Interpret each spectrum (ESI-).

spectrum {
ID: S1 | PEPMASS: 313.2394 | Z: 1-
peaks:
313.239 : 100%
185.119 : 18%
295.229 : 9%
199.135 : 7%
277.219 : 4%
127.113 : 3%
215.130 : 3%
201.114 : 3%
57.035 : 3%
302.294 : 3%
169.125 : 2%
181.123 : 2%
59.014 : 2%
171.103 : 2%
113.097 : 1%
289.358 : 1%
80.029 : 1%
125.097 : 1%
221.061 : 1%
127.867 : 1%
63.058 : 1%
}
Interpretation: Ion C18H33O4-, likely [M-H]- of C18H34O4; structure open. RT = 771 s CE 40.
Peaks:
- m/z 313.239 C18H33O4- (precursor)
- m/z 295.229 C18H31O3- (H2O lost)
- m/z 277.219 C18H29O2- (2 H2O lost)
- m/z 215.130 C11H19O4- (C7H14 lost)
- m/z 201.114 C10H17O4-
- m/z 199.135 C11H19O3-
- m/z 185.119 C10H17O3-
- m/z 181.123 C11H17O2-
- m/z 171.103 C9H15O3-
- m/z 169.125 C10H17O2-
- m/z 127.113 C8H15O-
- m/z 125.097 C8H13O-
- m/z 113.097 C7H13O-
- m/z 59.014 C2H3O2-
- m/z 57.035 C3H5O-
Chance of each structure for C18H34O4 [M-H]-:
- CCCCCCC1OC1C(O)CCCCCCCCC(=O)O (in silico) (0.15)
- 8-[3-(1-hydroxyoctyl)oxiran-2-yl]octanoic acid, CCCCCCCC(O)C1OC1CCCCCCCC(=O)O (0.03)
- something else (0.82)

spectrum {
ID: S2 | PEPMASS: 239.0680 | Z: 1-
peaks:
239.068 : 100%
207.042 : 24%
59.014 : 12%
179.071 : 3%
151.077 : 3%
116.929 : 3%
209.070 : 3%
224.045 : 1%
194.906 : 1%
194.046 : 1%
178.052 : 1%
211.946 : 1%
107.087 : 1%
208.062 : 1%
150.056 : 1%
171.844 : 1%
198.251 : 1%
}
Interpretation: The ion is C10H11N2O5-. Class: Phenols. RT = 696 s CE 40.
Peaks:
- m/z 239.068 C10H11N2O5- (precursor)
- m/z 207.042 C9H7N2O4- (CH4O lost)
- m/z 194.046 C9H8NO4- (CH3NO lost)
- m/z 178.052 C9H8NO3- (CH3NO2 lost)
- m/z 151.077 C9H11O2- (CN2O3 lost)
- m/z 59.014 C2H3O2-

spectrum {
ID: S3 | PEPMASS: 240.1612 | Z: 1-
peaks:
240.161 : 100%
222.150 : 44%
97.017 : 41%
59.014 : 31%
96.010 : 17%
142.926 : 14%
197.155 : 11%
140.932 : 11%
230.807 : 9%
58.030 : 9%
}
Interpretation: Ion C13H22NO3-, likely [M-H]- of C13H23NO3; structure open. RT = 701 s CE 40.
Peaks:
- m/z 240.161 C13H22NO3- (precursor)
- m/z 222.150 C13H20NO2- (H2O lost)
- m/z 197.155 C12H21O2- (HNCO lost)
- m/z 97.017 C4H3NO2-•
- m/z 96.010 C4H2NO2-
- m/z 59.014 C2H3O2-
- m/z 58.030 C2H4NO-

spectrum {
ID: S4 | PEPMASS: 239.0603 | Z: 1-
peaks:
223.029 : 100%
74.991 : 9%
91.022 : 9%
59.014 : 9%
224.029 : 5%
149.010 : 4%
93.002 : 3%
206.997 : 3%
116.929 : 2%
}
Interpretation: Formula C8H16O6S ([M-H]-), rings plus double bonds: 1. No structure assigned. RT = 732 s CE 40.
Peaks:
- m/z 223.029 C7H11O6S- (CH4 lost)
- m/z 149.010 C4H5O6- (C4H10S lost)
- m/z 91.022 C3H7OS-
- m/z 74.991 C2H3OS-
- m/z 59.014 C2H3O2-

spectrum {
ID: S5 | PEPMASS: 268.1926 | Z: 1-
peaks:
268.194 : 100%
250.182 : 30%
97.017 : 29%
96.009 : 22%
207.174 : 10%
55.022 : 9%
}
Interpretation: Ion formula probably C15H26NO3-. RT = 756 s CE 40.
Peaks:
- m/z 268.194 C15H26NO3- (precursor)
- m/z 250.182 C15H24NO2- (H2O lost)
- m/z 97.017 C4H3NO2-•
- m/z 96.009 C4H2NO2-
Chance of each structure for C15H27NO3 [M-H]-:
- 11-(2-methylprop-2-enoylamino)undecanoic acid, C=C(C)C(=O)NCCCCCCCCCCC(=O)O (0.22)
- something else (0.78)

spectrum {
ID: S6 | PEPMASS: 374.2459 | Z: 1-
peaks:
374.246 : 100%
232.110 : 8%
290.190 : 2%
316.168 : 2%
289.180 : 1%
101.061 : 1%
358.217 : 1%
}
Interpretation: The ion is C21H32N3O3-. Class: Benzene and substituted derivatives. RT = 716 s CE 40.
Peaks:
- m/z 374.246 C21H32N3O3- (precursor)
- m/z 316.168 C17H22N3O3- (C4H10 lost)
- m/z 290.190 C18H26O3-•
- m/z 289.180 C16H23N3O2-•
- m/z 232.110 C12H14N3O2-
- m/z 101.061 C5H9O2-

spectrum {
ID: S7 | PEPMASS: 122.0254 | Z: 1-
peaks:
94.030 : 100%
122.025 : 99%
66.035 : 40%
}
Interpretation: Ion C6H4NO2-, likely [M-H]- of C6H5NO2; structure open. RT = 722 s CE 40.
Peaks:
- m/z 122.025 C6H4NO2- (precursor)
- m/z 94.030 C5H4NO- (CO lost)
- m/z 66.035 C4H4N- (C2O2 lost)
Chance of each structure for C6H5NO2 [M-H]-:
- 1H-pyrrole-2,5-dicarbaldehyde, O=Cc1ccc(C=O)[nH]1 (0.08)
- 1H-pyrrole-2,4-dicarbaldehyde, O=Cc1c[nH]c(C=O)c1 (0.05)
- something else (0.87)

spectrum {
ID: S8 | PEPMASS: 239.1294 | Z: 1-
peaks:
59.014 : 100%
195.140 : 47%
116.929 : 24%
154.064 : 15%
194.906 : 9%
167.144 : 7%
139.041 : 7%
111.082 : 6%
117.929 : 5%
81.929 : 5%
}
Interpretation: The ion is C13H19O4-. RT = 713 s CE 40.
Peaks:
- m/z 195.140 C12H19O2- (CO2 lost)
- m/z 167.144 C11H19O- (C2O3 lost)
- m/z 154.064 C8H10O3-•
- m/z 139.041 C7H7O3-
- m/z 111.082 C7H11O-
- m/z 59.014 C2H3O2-

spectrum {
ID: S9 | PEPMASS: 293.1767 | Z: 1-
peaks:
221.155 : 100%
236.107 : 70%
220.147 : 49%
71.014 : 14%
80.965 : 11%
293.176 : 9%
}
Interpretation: The ion is best explained as C17H25O4-. RT = 709 s CE 40.
Peaks:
- m/z 293.176 C17H25O4- (precursor)
- m/z 236.107 C13H16O4-•
- m/z 221.155 C14H21O2- (C3H4O2 lost)
- m/z 220.147 C14H20O2-•
- m/z 71.014 C3H3O2-

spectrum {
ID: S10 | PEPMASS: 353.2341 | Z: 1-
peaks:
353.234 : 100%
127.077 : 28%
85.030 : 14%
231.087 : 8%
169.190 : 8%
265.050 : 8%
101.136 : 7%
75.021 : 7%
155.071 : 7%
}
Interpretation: The ion is C20H33O5-. RT = 726 s CE 40.
Peaks:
- m/z 353.234 C20H33O5- (precursor)
- m/z 155.071 C8H11O3-
- m/z 127.077 C7H11O2-
- m/z 85.030 C4H5O2-

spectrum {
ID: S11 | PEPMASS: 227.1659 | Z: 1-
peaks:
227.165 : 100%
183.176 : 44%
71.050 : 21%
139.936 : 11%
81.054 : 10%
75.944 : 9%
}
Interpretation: The ion is C13H23O3-. RT = 771 s CE 40.
Peaks:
- m/z 227.165 C13H23O3- (precursor)
- m/z 183.176 C12H23O- (CO2 lost)
- m/z 71.050 C4H7O-

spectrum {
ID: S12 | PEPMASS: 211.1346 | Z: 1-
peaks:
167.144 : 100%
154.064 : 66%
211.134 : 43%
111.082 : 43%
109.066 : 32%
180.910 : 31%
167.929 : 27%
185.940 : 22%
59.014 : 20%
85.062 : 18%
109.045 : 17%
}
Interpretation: Ion C12H19O3-, likely [M-H]- of C12H20O3; structure open. RT = 733 s CE 40.
Peaks:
- m/z 211.134 C12H19O3- (precursor)
- m/z 167.144 C11H19O- (CO2 lost)
- m/z 154.064 C8H10O3-•
- m/z 111.082 C7H11O-
- m/z 109.066 C7H9O-
- m/z 59.014 C2H3O2-
Chance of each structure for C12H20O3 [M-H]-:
- 2-tert-butyl-5,5-dimethyl-4-oxohex-2-enoic acid, CC(C)(C)C(=O)C=C(C(=O)O)C(C)(C)C (0.06)
- 3,3-bis(2-methylpropyl)oxolane-2,5-dione, CC(C)CC1(CC(C)C)CC(=O)OC1=O (0.06)
- 3,5-ditert-butyl-5-hydroxyfuran-2-one, CC(C)(C)C1=CC(O)(C(C)(C)C)OC1=O (0.06)
- 3,4-ditert-butyloxolane-2,5-dione, CC(C)(C)C1C(=O)OC(=O)C1C(C)(C)C (0.03)
- something else (0.79)

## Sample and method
Sample origin: Mus musculus
MS platform: Thermo Q Exactive HF hybrid Orbitrap
Material: anterior cingulate cortex
Genotype: Shank3b knockout
Run details: chromatography: Reversed phase; Thermo Hypersil GOLD aQ (100 x 2.1mm,1.9um); treatment: KO
Dataset: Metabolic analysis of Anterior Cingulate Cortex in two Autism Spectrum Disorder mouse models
